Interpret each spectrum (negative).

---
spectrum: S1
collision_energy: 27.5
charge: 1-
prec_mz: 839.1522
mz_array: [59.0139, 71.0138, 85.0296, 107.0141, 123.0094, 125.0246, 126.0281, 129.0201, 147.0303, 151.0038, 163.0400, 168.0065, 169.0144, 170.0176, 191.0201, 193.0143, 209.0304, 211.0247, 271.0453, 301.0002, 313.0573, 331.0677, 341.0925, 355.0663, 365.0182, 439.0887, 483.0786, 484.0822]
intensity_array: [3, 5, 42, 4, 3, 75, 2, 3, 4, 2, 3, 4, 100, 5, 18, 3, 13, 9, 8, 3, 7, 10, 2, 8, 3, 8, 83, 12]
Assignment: Likely formula C35H36O24 ([M-H]-, ion C35H35O24-). Estimated probability 0.94.
Annotated peaks: 71.0138: C3H3O2-; 85.0296: C4H5O2-; 125.0246: C6H5O3-; 147.0303: C5H7O5-; 169.0144: C7H5O5-; 191.0201: C6H7O7-; 209.0304: C6H9O8-; 211.0247: C9H7O6-; 313.0573: C13H13O9-; 331.0677: C13H15O10-; 439.0887: C19H19O12-; 483.0786: C20H19O14-

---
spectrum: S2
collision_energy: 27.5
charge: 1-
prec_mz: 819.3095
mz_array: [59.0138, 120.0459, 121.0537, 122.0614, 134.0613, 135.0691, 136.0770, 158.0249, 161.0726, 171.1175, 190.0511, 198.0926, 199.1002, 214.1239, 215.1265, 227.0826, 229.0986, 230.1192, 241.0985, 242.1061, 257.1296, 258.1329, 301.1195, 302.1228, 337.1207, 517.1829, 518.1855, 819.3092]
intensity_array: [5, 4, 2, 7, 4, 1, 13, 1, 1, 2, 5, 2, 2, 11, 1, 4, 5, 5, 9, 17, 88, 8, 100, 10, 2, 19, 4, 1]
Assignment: Likely formula C41H48N4O14 ([M-H]-, ion C41H47N4O14-). Class: Tetrapyrroles and derivatives. Estimated probability 0.93.
Annotated peaks: 59.0138: C2H3O2-; 122.0614: C7H8NO-; 136.0770: C8H10NO-; 190.0511: C10H8NO3-; 214.1239: C14H16NO-; 229.0986: C13H13N2O2-; 230.1192: C14H16NO2-; 241.0985: C14H13N2O2-; 242.1061: C14H14N2O2-•; 257.1296: C15H17N2O2-; 301.1195: C16H17N2O4-; 517.1829: C25H29N2O10-; 819.3092: C41H47N4O14- (precursor)
Structure candidates for C41H48N4O14 [M-H]-, most likely first: COC(=O)C1C(=O)c2c([nH]c(Cc3[nH]c(C=O)c(C)c3CCOC3OC(CO)C(O)C(O)C3O)c2C)C1c1[nH]c(C=C2NC(=O)C(C3CO3)=C2C)c(C)c1CCC(=O)O (in silico) (0.11); other (0.89)

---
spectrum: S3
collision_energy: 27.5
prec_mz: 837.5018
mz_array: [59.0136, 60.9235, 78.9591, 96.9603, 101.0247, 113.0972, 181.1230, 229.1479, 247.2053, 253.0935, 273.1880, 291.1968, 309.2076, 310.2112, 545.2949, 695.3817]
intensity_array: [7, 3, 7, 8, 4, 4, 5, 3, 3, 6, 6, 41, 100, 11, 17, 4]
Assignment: Not annotated.

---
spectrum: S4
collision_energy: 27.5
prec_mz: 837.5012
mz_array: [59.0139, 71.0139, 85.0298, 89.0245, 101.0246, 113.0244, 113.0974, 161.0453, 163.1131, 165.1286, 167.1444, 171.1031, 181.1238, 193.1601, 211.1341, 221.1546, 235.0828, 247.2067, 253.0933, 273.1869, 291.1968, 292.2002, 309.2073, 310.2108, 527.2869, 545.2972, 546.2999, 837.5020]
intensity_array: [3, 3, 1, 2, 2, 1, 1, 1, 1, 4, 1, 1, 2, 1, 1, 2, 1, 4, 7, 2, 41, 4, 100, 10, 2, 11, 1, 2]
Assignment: No confident match or formula.

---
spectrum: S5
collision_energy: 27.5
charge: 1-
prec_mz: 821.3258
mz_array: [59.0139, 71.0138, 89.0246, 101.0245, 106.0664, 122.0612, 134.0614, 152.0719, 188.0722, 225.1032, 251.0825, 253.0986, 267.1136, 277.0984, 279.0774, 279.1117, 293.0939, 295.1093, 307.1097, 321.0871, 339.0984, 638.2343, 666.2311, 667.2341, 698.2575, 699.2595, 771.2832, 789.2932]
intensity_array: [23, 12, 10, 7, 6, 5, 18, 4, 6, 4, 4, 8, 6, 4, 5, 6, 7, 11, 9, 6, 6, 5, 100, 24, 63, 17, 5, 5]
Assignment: Likely formula C41H50N4O14 ([M-H]-, ion C41H49N4O14-). Class: Tetrapyrroles and derivatives. Estimated probability 0.98.
Annotated peaks: 59.0139: C2H3O2-; 71.0138: C3H3O2-; 89.0246: C3H5O3-; 101.0245: C4H5O3-; 106.0664: C7H8N-; 122.0612: C7H8NO-; 134.0614: C8H8NO-; 152.0719: C8H10NO2-; 188.0722: C11H10NO2-; 225.1032: C14H13N2O-; 251.0825: C15H11N2O2-; 253.0986: C15H13N2O2-; 267.1136: C16H15N2O2-; 277.0984: C17H13N2O2-; 279.0774: C16H11N2O3-; 293.0939: C17H13N2O3-; 295.1093: C17H15N2O3-; 307.1097: C18H15N2O3-; 339.0984: C18H15N2O5-; 666.2311: C33H36N3O12-; 698.2575: C34H40N3O13-
Structure candidates for C41H50N4O14 [M-H]-, most likely first: C=CC1=C(C)C(C(O)c2[nH]c(C3c4[nH]c(Cc5[nH]c(C=O)c(C)c5CCOC5OC(CO)C(O)C(O)C5O)c(C)c4C(=O)C3C(=O)OC)c(CCC(=O)O)c2C)NC1=O (in silico) (0.11); other (0.89)

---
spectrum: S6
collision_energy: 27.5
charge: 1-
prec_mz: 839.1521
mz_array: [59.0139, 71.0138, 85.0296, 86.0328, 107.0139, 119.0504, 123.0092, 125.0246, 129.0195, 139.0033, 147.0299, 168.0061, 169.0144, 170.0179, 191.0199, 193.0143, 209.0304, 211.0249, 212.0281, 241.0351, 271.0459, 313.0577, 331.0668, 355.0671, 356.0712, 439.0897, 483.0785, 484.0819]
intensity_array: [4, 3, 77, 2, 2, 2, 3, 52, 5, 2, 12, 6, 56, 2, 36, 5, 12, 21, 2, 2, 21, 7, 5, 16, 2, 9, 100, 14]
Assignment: Likely formula C35H36O24 ([M-H]-, ion C35H35O24-). Estimated probability 0.94.
Annotated peaks: 59.0139: C2H3O2-; 85.0296: C4H5O2-; 125.0246: C6H5O3-; 129.0195: C5H5O4-; 147.0299: C5H7O5-; 169.0144: C7H5O5-; 191.0199: C6H7O7-; 193.0143: C9H5O5-; 209.0304: C6H9O8-; 211.0249: C9H7O6-; 271.0459: C11H11O8-; 313.0577: C13H13O9-; 331.0668: C13H15O10-; 355.0671: C15H15O10-; 439.0897: C19H19O12-; 483.0785: C20H19O14-

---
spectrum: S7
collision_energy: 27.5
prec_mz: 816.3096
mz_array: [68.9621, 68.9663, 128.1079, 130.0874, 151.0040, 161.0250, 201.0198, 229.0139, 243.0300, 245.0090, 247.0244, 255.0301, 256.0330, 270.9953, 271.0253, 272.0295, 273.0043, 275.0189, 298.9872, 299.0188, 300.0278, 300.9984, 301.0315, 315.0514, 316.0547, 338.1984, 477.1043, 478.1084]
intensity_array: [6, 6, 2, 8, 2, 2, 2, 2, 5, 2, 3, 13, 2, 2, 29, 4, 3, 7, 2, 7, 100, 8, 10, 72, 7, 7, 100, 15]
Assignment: No confident match or formula.

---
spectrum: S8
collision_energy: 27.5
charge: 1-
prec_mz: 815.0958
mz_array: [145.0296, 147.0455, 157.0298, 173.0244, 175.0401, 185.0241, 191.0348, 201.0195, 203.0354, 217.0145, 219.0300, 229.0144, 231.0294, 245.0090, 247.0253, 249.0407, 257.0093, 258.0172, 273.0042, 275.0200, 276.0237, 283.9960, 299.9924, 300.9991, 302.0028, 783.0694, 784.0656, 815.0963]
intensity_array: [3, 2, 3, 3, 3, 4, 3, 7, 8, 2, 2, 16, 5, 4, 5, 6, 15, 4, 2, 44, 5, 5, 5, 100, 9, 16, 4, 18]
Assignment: Likely formula C35H28O23 ([M-H]-, ion C35H27O23-). Class: Tannins. Estimated probability 0.99.
Annotated peaks: 203.0354: C11H7O4-; 231.0294: C12H7O5-; 247.0253: C12H7O6-; 249.0407: C12H9O6-; 275.0200: C13H7O7-; 783.0694: C34H23O22- loss of CH4O; 815.0963: C35H27O23- (precursor)

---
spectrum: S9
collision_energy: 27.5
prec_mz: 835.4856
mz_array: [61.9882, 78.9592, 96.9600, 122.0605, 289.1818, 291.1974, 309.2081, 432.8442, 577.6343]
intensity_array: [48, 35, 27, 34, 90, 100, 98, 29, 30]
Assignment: Unassigned.

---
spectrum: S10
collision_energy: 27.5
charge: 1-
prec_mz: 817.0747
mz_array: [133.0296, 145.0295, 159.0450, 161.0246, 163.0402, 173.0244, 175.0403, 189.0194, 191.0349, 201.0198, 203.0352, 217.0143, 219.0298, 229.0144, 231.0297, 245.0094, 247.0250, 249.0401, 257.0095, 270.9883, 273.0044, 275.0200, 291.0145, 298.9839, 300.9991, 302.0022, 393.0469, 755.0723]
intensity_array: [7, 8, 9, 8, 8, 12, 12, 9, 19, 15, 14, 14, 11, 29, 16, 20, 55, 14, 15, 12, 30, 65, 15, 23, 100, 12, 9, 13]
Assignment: Likely formula C34H26O24 ([M-H]-, ion C34H25O24-). Class: Tannins. Estimated probability 0.96.
Annotated peaks: 133.0296: C8H5O2-; 145.0295: C9H5O2-; 159.0450: C10H7O2-; 161.0246: C9H5O3-; 163.0402: C9H7O3-; 175.0403: C10H7O3-; 191.0349: C10H7O4-; 203.0352: C11H7O4-; 219.0298: C11H7O5-; 231.0297: C12H7O5-; 247.0250: C12H7O6-; 249.0401: C12H9O6-; 275.0200: C13H7O7-; 291.0145: C13H7O8-; 393.0469: C17H13O11-

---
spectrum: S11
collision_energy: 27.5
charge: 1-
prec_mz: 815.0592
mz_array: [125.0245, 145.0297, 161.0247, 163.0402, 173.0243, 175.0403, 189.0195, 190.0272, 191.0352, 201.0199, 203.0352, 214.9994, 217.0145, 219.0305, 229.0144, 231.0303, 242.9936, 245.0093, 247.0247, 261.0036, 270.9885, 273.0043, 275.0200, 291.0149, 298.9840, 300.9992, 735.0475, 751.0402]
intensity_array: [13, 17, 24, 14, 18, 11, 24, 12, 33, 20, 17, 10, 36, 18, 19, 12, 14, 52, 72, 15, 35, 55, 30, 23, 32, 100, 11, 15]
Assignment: Likely formula C34H24O24 ([M-H]-, ion C34H23O24-). Class: Tannins. Estimated probability 0.95.
Annotated peaks: 125.0245: C6H5O3-; 145.0297: C9H5O2-; 161.0247: C9H5O3-; 163.0402: C9H7O3-; 175.0403: C10H7O3-; 190.0272: C10H6O4-•; 191.0352: C10H7O4-; 203.0352: C11H7O4-; 219.0305: C11H7O5-; 231.0303: C12H7O5-; 247.0247: C12H7O6-; 275.0200: C13H7O7-; 291.0149: C13H7O8-; 735.0475: C33H19O20- loss of CH4O4

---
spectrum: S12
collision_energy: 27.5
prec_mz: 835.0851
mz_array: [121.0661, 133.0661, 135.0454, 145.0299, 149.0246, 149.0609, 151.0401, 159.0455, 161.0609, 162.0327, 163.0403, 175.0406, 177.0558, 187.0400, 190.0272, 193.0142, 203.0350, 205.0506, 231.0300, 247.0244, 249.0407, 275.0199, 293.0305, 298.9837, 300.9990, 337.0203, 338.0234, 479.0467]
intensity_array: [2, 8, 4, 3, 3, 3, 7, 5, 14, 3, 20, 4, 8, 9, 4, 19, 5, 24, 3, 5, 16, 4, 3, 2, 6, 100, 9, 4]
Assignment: Not annotated.

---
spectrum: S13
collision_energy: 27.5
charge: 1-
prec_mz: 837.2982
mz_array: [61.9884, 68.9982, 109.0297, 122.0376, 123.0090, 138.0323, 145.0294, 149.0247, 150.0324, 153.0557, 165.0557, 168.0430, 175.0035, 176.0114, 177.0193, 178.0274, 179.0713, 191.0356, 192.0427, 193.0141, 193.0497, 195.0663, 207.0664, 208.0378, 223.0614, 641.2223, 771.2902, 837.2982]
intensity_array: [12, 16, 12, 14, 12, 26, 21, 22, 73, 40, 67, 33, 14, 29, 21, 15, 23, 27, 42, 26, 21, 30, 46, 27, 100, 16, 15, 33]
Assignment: Ion formula C43H49O17-; adduct and structure open. Estimated probability 0.93.
Annotated peaks: 68.9982: C3HO2-; 109.0297: C6H5O2-; 122.0376: C7H6O2-•; 138.0323: C7H6O3-•; 145.0294: C9H5O2-; 149.0247: C8H5O3-; 150.0324: C8H6O3-•; 153.0557: C8H9O3-; 165.0557: C9H9O3-; 168.0430: C8H8O4-•; 177.0193: C9H5O4-; 178.0274: C9H6O4-•; 179.0713: C10H11O3-; 191.0356: C10H7O4-; 192.0427: C10H8O4-•; 193.0141: C9H5O5-; 195.0663: C10H11O4-; 207.0664: C11H11O4-; 208.0378: C10H8O5-•; 223.0614: C11H11O5-; 771.2902: C39H47O16- loss of C4H2O; 837.2982: C43H49O17- (precursor)

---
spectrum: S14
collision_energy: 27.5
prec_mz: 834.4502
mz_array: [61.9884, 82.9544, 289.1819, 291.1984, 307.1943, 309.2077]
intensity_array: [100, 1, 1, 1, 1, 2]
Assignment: No annotation.

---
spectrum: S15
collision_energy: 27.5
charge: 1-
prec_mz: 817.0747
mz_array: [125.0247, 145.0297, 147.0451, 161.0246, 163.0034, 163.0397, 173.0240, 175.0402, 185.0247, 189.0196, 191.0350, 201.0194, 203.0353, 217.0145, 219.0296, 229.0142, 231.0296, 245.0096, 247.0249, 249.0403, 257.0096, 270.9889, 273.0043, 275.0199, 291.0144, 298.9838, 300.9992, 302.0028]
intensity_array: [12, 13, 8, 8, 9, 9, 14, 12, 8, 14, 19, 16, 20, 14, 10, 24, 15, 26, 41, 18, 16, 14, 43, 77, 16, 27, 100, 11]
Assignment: Likely formula C34H26O24 ([M-H]-, ion C34H25O24-). Class: Tannins. Estimated probability 0.96.
Annotated peaks: 125.0247: C6H5O3-; 145.0297: C9H5O2-; 147.0451: C9H7O2-; 161.0246: C9H5O3-; 163.0397: C9H7O3-; 175.0402: C10H7O3-; 191.0350: C10H7O4-; 203.0353: C11H7O4-; 219.0296: C11H7O5-; 231.0296: C12H7O5-; 247.0249: C12H7O6-; 249.0403: C12H9O6-; 275.0199: C13H7O7-; 291.0144: C13H7O8-

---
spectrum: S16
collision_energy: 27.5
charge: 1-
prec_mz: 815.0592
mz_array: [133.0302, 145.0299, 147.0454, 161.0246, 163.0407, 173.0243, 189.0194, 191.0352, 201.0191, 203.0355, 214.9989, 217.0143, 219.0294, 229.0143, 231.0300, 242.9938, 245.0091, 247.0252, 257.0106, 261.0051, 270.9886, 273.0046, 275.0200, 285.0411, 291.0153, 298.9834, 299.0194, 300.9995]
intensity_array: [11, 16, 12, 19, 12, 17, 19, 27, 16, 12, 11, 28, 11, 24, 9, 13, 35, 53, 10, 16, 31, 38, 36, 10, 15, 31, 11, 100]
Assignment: Likely formula C34H24O24 ([M-H]-, ion C34H23O24-). Class: Tannins. Estimated probability 0.95.
Annotated peaks: 133.0302: C8H5O2-; 145.0299: C9H5O2-; 147.0454: C9H7O2-; 161.0246: C9H5O3-; 163.0407: C9H7O3-; 191.0352: C10H7O4-; 203.0355: C11H7O4-; 219.0294: C11H7O5-; 231.0300: C12H7O5-; 247.0252: C12H7O6-; 275.0200: C13H7O7-; 285.0411: C15H9O6-; 291.0153: C13H7O8-

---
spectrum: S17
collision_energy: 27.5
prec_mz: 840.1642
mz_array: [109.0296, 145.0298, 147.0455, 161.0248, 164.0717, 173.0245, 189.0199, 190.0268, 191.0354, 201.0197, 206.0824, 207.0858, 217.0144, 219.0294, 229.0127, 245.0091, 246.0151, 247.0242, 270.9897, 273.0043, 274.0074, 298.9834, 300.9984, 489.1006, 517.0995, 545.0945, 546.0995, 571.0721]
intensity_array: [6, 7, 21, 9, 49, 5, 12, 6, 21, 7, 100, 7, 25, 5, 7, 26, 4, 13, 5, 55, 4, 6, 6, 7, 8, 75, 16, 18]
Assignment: Unassigned.

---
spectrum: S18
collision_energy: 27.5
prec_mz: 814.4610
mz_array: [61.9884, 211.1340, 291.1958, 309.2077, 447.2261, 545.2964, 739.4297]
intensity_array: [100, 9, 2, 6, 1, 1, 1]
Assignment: No confident match or formula.

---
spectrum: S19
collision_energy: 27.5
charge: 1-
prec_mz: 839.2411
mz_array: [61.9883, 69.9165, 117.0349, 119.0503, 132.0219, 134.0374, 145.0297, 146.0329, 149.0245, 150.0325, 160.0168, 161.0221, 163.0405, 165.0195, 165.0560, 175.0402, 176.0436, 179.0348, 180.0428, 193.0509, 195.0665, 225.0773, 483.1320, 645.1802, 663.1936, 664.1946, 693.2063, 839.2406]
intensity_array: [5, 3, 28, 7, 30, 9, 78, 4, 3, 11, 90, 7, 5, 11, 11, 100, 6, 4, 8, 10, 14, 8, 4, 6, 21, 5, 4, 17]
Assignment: Ion formula C41H43O19-; adduct and structure open. Class: Cinnamic acids and derivatives. Estimated probability 1.00.
Annotated peaks: 117.0349: C8H5O-; 119.0503: C8H7O-; 145.0297: C9H5O2-; 150.0325: C8H6O3-•; 163.0405: C9H7O3-; 165.0195: C8H5O4-; 165.0560: C9H9O3-; 175.0402: C10H7O3-; 193.0509: C10H9O4-; 195.0665: C10H11O4-; 225.0773: C11H13O5-; 663.1936: C31H35O16-; 839.2406: C41H43O19- (precursor)

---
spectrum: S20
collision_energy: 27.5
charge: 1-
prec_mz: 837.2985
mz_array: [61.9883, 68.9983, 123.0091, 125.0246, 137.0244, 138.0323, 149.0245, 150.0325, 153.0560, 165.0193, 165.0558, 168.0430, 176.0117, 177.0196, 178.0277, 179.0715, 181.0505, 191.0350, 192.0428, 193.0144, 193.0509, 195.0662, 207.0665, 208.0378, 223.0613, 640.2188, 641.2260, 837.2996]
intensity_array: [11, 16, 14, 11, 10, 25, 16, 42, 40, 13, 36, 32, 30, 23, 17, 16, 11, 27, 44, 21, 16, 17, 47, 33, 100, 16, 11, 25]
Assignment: Ion formula C43H49O17-; adduct and structure open. Estimated probability 0.93.
Annotated peaks: 68.9983: C3HO2-; 125.0246: C6H5O3-; 137.0244: C7H5O3-; 138.0323: C7H6O3-•; 149.0245: C8H5O3-; 150.0325: C8H6O3-•; 153.0560: C8H9O3-; 165.0193: C8H5O4-; 165.0558: C9H9O3-; 168.0430: C8H8O4-•; 177.0196: C9H5O4-; 178.0277: C9H6O4-•; 179.0715: C10H11O3-; 181.0505: C9H9O4-; 191.0350: C10H7O4-; 192.0428: C10H8O4-•; 193.0144: C9H5O5-; 193.0509: C10H9O4-; 195.0662: C10H11O4-; 207.0665: C11H11O4-; 208.0378: C10H8O5-•; 223.0613: C11H11O5-; 640.2188: C33H36O13-•; 641.2260: C33H37O13-; 837.2996: C43H49O17- (precursor)

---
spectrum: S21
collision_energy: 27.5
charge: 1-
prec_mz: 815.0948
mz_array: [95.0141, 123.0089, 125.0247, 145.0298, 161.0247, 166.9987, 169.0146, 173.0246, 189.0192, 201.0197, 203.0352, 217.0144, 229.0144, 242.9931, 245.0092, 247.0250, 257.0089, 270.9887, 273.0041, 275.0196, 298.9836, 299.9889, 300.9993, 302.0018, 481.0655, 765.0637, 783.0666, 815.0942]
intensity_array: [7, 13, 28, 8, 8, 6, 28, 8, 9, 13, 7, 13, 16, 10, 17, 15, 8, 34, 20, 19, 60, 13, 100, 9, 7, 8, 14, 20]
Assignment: Likely formula C35H28O23 ([M-H]-, ion C35H27O23-). Class: Tannins. Estimated probability 0.97.
Annotated peaks: 95.0141: C5H3O2-; 125.0247: C6H5O3-; 145.0298: C9H5O2-; 161.0247: C9H5O3-; 169.0146: C7H5O5-; 203.0352: C11H7O4-; 247.0250: C12H7O6-; 275.0196: C13H7O7-; 815.0942: C35H27O23- (precursor)

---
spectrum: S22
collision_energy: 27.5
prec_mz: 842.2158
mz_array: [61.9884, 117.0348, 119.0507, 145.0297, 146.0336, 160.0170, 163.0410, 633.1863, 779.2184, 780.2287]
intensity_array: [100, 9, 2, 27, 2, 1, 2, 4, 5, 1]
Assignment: Not annotated.

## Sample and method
Study organism: Persicaria chinensis
MS platform: Q Exactive
Dataset: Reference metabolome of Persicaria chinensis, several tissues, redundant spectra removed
